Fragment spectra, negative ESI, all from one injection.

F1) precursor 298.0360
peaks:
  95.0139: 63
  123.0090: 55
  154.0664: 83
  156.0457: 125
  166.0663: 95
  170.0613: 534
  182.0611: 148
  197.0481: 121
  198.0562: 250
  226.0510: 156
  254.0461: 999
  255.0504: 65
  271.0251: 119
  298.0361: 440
Ion C15H8NO6-, likely [M-H]- of C15H9NO6; structure open. (p = 0.99). Collision energy 27.5.
Fragment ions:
  m/z 298.0361 C15H8NO6- (precursor)
  m/z 254.0461 C14H8NO4- loss of CO2
  m/z 226.0510 C13H8NO3- loss of C2O3
  m/z 198.0562 C12H8NO2- loss of C3O4
  m/z 197.0481 C12H7NO2-•
  m/z 182.0611 C12H8NO- loss of C3O5
  m/z 166.0663 C12H8N- loss of C3O6
  m/z 95.0139 C5H3O2-

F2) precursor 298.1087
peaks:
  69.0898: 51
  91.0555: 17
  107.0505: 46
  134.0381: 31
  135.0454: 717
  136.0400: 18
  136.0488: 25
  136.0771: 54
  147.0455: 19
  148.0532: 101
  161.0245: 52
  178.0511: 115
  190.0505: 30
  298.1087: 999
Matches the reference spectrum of n-trans-caffeoyltyramine. Formula C17H17NO4, ion [M-H]-, structure O=C(C=Cc1ccc(O)c(O)c1)NCCc1ccc(O)cc1. Collision energy 27.5.
Fragment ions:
  m/z 298.1087 C17H16NO4- (precursor)
  m/z 190.0505 C10H8NO3- (*CNC(=O)C=Cc1ccc(O)c(O)c1)
  m/z 178.0511 C9H8NO3- (*NC(=O)C=Cc1ccc(O)c(O)c1)
  m/z 161.0245 C9H5O3- (*C(=O)C=Cc1ccc(O)c(O)c1)
  m/z 148.0532 C9H8O2-•
  m/z 147.0455 C9H7O2- loss of C8H9NO2
  m/z 136.0771 C8H10NO- (*NCCc1ccc(O)cc1)
  m/z 136.0400 C7H6NO2- loss of C10H10O2
  m/z 135.0454 C8H7O2- (*C=Cc1ccc(O)c(O)c1)
  m/z 107.0505 C7H7O- (*Cc1ccc(O)cc1)
  m/z 91.0555 C7H7-

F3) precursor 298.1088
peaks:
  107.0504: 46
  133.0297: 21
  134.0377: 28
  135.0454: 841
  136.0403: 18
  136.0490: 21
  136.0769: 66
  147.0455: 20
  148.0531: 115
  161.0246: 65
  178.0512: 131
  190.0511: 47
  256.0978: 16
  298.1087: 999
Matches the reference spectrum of n-trans-caffeoyltyramine. Formula C17H17NO4, ion [M-H]-, structure O=C(C=Cc1ccc(O)c(O)c1)NCCc1ccc(O)cc1. No standard was run, so an isomer is possible. Collision energy 27.5.
Fragment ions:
  m/z 298.1087 C17H16NO4- (precursor)
  m/z 256.0978 C15H14NO3- loss of C2H2O
  m/z 190.0511 C10H8NO3- (*CNC(=O)C=Cc1ccc(O)c(O)c1)
  m/z 178.0512 C9H8NO3- (*NC(=O)C=Cc1ccc(O)c(O)c1)
  m/z 161.0246 C9H5O3- (*C(=O)C=Cc1ccc(O)c(O)c1)
  m/z 148.0531 C9H8O2-•
  m/z 147.0455 C9H7O2- loss of C8H9NO2
  m/z 136.0769 C8H10NO- (*NCCc1ccc(O)cc1)
  m/z 136.0403 C7H6NO2- loss of C10H10O2
  m/z 135.0454 C8H7O2- (*C=Cc1ccc(O)c(O)c1)
  m/z 133.0297 C8H5O2- (*C=Cc1ccc(O)c(O)c1)
  m/z 107.0504 C7H7O- (*Cc1ccc(O)cc1)

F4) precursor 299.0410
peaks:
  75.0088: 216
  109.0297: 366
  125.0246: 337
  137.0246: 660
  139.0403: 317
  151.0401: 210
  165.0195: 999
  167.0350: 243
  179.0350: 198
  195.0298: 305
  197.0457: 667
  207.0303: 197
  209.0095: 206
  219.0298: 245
Ion C12H11O9-, likely [M-H]- of C12H12O9; structure open. (p = 0.98). Collision energy 27.5.
Fragment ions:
  m/z 219.0298 C11H7O5- loss of CH4O4
  m/z 209.0095 C9H5O6- loss of C3H6O3
  m/z 207.0303 C10H7O5- loss of C2H4O4
  m/z 197.0457 C9H9O5- loss of C3H2O4
  m/z 195.0298 C9H7O5- loss of C3H4O4
  m/z 179.0350 C9H7O4- loss of C3H4O5
  m/z 167.0350 C8H7O4- loss of C4H4O5
  m/z 165.0195 C8H5O4- loss of C4H6O5
  m/z 151.0401 C8H7O3- loss of C4H4O6
  m/z 139.0403 C7H7O3- loss of C5H4O6
  m/z 137.0246 C7H5O3- loss of C5H6O6
  m/z 125.0246 C6H5O3- loss of C6H6O6
  m/z 109.0297 C6H5O2- loss of C6H6O7
  m/z 75.0088 C2H3O3-

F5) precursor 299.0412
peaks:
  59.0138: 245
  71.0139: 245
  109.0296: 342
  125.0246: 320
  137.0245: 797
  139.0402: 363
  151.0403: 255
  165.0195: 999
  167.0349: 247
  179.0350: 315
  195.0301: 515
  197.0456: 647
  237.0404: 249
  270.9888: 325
Ion C12H11O9-, likely [M-H]- of C12H12O9; structure open. (p = 0.97). Collision energy 27.5.
Fragment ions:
  m/z 237.0404 C11H9O6- loss of CH2O3
  m/z 197.0456 C9H9O5- loss of C3H2O4
  m/z 195.0301 C9H7O5- loss of C3H4O4
  m/z 179.0350 C9H7O4- loss of C3H4O5
  m/z 167.0349 C8H7O4- loss of C4H4O5
  m/z 165.0195 C8H5O4- loss of C4H6O5
  m/z 151.0403 C8H7O3- loss of C4H4O6
  m/z 139.0402 C7H7O3- loss of C5H4O6
  m/z 137.0245 C7H5O3- loss of C5H6O6
  m/z 125.0246 C6H5O3- loss of C6H6O6
  m/z 109.0296 C6H5O2- loss of C6H6O7
  m/z 71.0139 C3H3O2-
  m/z 59.0138 C2H3O2-

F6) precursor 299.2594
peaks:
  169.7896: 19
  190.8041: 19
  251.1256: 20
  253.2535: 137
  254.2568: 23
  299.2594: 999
Composition C18H35O3-; not identified further. (p = 1.00). Collision energy 27.5.
Fragment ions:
  m/z 299.2594 C18H35O3- (precursor)
  m/z 253.2535 C17H33O- loss of CH2O2

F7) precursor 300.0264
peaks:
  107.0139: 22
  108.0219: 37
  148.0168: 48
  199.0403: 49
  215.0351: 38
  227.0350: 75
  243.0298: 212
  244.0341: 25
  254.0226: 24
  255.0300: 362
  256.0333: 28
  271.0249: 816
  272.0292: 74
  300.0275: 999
No confident match or formula. Collision energy 27.5.

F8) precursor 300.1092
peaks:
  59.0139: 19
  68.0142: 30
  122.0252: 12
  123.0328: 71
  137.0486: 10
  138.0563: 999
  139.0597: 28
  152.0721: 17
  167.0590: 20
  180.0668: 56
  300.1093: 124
Composition C13H18NO7-; not identified further. (p = 1.00). Collision energy 27.5.
Fragment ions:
  m/z 300.1093 C13H18NO7- (precursor)
  m/z 180.0668 C9H10NO3- loss of C4H8O4
  m/z 138.0563 C7H8NO2- loss of C6H10O5

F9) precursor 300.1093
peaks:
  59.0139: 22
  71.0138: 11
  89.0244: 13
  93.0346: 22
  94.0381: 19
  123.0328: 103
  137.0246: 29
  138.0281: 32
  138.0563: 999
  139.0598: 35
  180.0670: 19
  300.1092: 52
Composition C13H18NO7-; not identified further. (p = 1.00). Collision energy 27.5.
Fragment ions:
  m/z 300.1092 C13H18NO7- (precursor)
  m/z 138.0563 C7H8NO2- loss of C6H10O5
  m/z 123.0328 C6H5NO2-•

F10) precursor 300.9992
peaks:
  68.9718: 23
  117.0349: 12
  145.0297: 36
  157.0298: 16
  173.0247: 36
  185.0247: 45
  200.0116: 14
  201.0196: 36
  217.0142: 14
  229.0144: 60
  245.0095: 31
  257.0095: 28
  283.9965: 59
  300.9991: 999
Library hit: Ellagic acid; C14H6O8; [M-H]-; O=c1oc2c(O)c(O)cc3c(=O)oc4c(O)c(O)cc1c4c23. Collision energy 27.5.

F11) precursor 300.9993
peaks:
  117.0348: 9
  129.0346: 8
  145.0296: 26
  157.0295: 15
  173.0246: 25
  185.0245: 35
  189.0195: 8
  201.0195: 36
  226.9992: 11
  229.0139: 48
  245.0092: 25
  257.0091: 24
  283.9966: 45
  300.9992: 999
Neutral formula C14H6O8 ([M-H]-); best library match Ellagic acid, SMILES O=c1oc2c(O)c(O)cc3c(=O)oc4c(O)c(O)cc1c4c23. Collision energy 27.5.

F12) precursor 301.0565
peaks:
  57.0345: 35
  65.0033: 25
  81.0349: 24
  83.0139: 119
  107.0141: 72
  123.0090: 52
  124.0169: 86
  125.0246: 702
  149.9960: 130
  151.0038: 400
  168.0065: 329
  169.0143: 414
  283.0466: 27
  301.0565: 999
Ion C12H13O9-, likely [M-H]- of C12H14O9; structure open. (p = 0.98). Collision energy 27.5.
Ranked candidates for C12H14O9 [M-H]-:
  O=C(O)c1c(O)cc(OC2OCC(O)C(O)C2O)cc1O (in silico): 9%
  O=C(O)c1c(O)cc(O)cc1OC1OCC(O)C(O)C1O (in silico): 3%
  something else: 88%
Fragment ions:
  m/z 301.0565 C12H13O9- (precursor)
  m/z 169.0143 C7H5O5- loss of C5H8O4
  m/z 168.0065 C7H4O5-•
  m/z 125.0246 C6H5O3- loss of C6H8O6
  m/z 124.0169 C6H4O3-•
  m/z 83.0139 C4H3O2-
  m/z 57.0345 C3H5O-

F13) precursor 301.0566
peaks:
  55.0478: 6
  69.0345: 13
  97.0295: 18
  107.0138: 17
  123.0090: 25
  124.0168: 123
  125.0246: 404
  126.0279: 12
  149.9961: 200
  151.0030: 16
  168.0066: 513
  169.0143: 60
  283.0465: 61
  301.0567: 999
Ion C12H13O9-, likely [M-H]- of C12H14O9; structure open. (p = 0.99). Collision energy 27.5.
Fragment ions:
  m/z 301.0567 C12H13O9- (precursor)
  m/z 283.0465 C12H11O8- loss of H2O
  m/z 169.0143 C7H5O5- loss of C5H8O4
  m/z 168.0066 C7H4O5-•
  m/z 125.0246 C6H5O3- loss of C6H8O6
  m/z 124.0168 C6H4O3-•

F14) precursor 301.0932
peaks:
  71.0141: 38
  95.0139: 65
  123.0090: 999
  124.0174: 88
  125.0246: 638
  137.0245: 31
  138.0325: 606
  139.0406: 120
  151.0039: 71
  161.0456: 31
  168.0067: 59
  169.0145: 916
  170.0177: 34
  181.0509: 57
Ion C13H17O8-, likely [M-H]- of C13H18O8; structure open. Class: Organooxygen compounds. (p = 0.94). Collision energy 27.5.
Ranked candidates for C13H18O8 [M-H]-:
  Tachioside, COc1cc(OC2OC(CO)C(O)C(O)C2O)ccc1O: 18%
  Methoxybenzenediol + O-Hex, COc1cc(O)ccc1OC1OC(CO)C(O)C(O)C1O: 5%
  something else: 77%
Fragment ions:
  m/z 181.0509 C9H9O4- loss of C4H8O4
  m/z 169.0145 C7H5O5- loss of C6H12O3
  m/z 139.0406 C7H7O3- loss of C6H10O5
  m/z 138.0325 C7H6O3-•
  m/z 125.0246 C6H5O3- loss of C7H12O5
  m/z 95.0139 C5H3O2-

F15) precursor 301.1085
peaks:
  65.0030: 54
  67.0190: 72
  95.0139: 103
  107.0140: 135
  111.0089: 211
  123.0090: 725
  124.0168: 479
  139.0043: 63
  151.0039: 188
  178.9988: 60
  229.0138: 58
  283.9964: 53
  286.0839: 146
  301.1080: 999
Ion C17H17O5-, likely [M-H]- of C17H18O5; structure open. Class: Benzene and substituted derivatives. (p = 0.98). Collision energy 27.5.
Fragment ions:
  m/z 301.1080 C17H17O5- (precursor)
  m/z 124.0168 C6H4O3-•
  m/z 111.0089 C5H3O3- loss of C12H14O2
  m/z 95.0139 C5H3O2-
  m/z 67.0190 C4H3O-
  m/z 65.0030 C4HO-

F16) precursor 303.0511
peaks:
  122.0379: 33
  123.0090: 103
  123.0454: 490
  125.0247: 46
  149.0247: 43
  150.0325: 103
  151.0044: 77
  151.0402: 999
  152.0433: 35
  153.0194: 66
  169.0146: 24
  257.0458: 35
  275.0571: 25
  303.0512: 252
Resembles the [M-H]- spectrum of Exifone (O=C(c1cc(O)c(O)c(O)c1)c1ccc(O)c(O)c1O, m/z 277.0354); the precursor differs by +C2H2. Formula C15H12O7, [M-H]-. Probably C2H2 more (two carbons and a double bond); the site is not known. The formula is firmer than the structure. Collision energy 27.5.
Fragment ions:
  m/z 303.0512 C15H11O7- (precursor)
  m/z 151.0402 C8H7O3- loss of C7H4O4
  m/z 150.0325 C8H6O3-•
  m/z 149.0247 C8H5O3- loss of C7H6O4
  m/z 125.0247 C6H5O3- loss of C9H6O4
  m/z 123.0454 C7H7O2- loss of C8H4O5

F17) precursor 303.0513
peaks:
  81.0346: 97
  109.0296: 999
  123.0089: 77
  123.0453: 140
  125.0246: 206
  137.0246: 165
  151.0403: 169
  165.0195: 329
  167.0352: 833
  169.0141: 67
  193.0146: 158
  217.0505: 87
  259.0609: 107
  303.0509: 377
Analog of 2-(3,4-dihydroxyphenyl)-3,7-dihydroxy-2,3-dihydrochromen-4-one (O=C1C(O)c2ccc(O)cc2OC1c1ccc(O)c(O)c1); mass difference +15.9949, +O. Ion C15H11O7-, neutral C15H12O7. The scaffold is a hypothesis. Collision energy 27.5.
Fragment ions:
  m/z 303.0509 C15H11O7- (precursor)
  m/z 259.0609 C14H11O5- loss of CO2
  m/z 217.0505 C12H9O4- loss of C3H2O3
  m/z 193.0146 C9H5O5- loss of C6H6O2
  m/z 169.0141 C7H5O5- loss of C8H6O2
  m/z 167.0352 C8H7O4- loss of C7H4O3
  m/z 165.0195 C8H5O4- loss of C7H6O3
  m/z 151.0403 C8H7O3- loss of C7H4O4
  m/z 137.0246 C7H5O3- loss of C8H6O4
  m/z 125.0246 C6H5O3- loss of C9H6O4
  m/z 123.0453 C7H7O2- loss of C8H4O5
  m/z 109.0296 C6H5O2- loss of C9H6O5
  m/z 81.0346 C5H5O-

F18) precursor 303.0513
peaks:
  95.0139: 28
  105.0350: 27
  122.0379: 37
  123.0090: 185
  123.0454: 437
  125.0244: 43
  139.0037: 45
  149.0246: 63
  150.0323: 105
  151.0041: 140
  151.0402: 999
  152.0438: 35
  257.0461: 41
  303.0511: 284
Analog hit: Exifone | O=C(c1cc(O)c(O)c(O)c1)c1ccc(O)c(O)c1O | [M-H]- | delta +26.0157 | +C2H2. That gives C15H12O7 ([M-H]-). Likely change: C2H2 more (two carbons and a double bond). The formula is firmer than the structure. Collision energy 27.5.
Fragment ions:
  m/z 303.0511 C15H11O7- (precursor)
  m/z 151.0402 C8H7O3- loss of C7H4O4
  m/z 150.0323 C8H6O3-•
  m/z 149.0246 C8H5O3- loss of C7H6O4
  m/z 125.0244 C6H5O3- loss of C9H6O4
  m/z 123.0454 C7H7O2- loss of C8H4O5
  m/z 105.0350 C7H5O- loss of C8H6O6
  m/z 95.0139 C5H3O2-

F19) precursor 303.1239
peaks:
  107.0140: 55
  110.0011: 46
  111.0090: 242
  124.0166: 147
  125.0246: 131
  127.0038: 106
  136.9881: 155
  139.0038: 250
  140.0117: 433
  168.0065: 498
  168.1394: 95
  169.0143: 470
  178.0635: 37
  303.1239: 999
Ion C17H19O5-, likely [M-H]- of C17H20O5; structure open. (p = 0.98). Collision energy 27.5.
Ranked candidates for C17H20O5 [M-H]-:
  CC1(C)C2CC=C(COC(=O)c3cc(O)c(O)c(O)c3)C1C2: 8%
  C=C(C)C1CC=C(COC(=O)c2cc(O)c(O)c(O)c2)CC1: 6%
  CC1=CC(OC(=O)c2cc(O)c(O)c(O)c2)C2CC1C2(C)C: 5%
  C=CC(=C)CCC=C(C)COC(=O)c1cc(O)c(O)c(O)c1: 4%
  C=C(COC(=O)c1cc(O)c(O)c(O)c1)C1CC=C(C)CC1: 4%
  something else: 73%
Fragment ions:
  m/z 303.1239 C17H19O5- (precursor)
  m/z 169.0143 C7H5O5- loss of C10H14
  m/z 168.0065 C7H4O5-•
  m/z 140.0117 C6H4O4-•
  m/z 127.0038 C5H3O4- loss of C12H16O
  m/z 125.0246 C6H5O3- loss of C11H14O2
  m/z 124.0166 C6H4O3-•
  m/z 111.0090 C5H3O3- loss of C12H16O2

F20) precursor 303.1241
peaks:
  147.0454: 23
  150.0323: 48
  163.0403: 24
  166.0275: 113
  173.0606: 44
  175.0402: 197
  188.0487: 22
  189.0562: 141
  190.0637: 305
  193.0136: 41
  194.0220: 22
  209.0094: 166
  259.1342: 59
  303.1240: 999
Ion C17H19O5-, likely [M-H]- of C17H20O5; structure open. (p = 0.98). Collision energy 27.5.
Ranked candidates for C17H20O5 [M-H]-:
  CC(C)=CCCC1(C)C=Cc2c(c(O)cc(O)c2C(=O)O)O1: 33%
  CC(C)=CCCC1(C)Oc2c(O)ccc(C(=O)O)c2C2OC21: 20%
  something else: 47%
Fragment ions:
  m/z 303.1240 C17H19O5- (precursor)
  m/z 259.1342 C16H19O3- loss of CO2
  m/z 193.0136 C9H5O5- loss of C8H14
  m/z 190.0637 C11H10O3-•
  m/z 189.0562 C11H9O3- loss of C6H10O2
  m/z 175.0402 C10H7O3- loss of C7H12O2
  m/z 173.0606 C11H9O2- loss of C6H10O3
  m/z 166.0275 C8H6O4-•
  m/z 163.0403 C9H7O3- loss of C8H12O2
  m/z 150.0323 C8H6O3-•
  m/z 147.0454 C9H7O2- loss of C8H12O3

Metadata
Source given for the study: Persicaria chinensis
MS platform: Q Exactive
Project: Reference metabolome of Persicaria chinensis, several tissues, redundant spectra removed
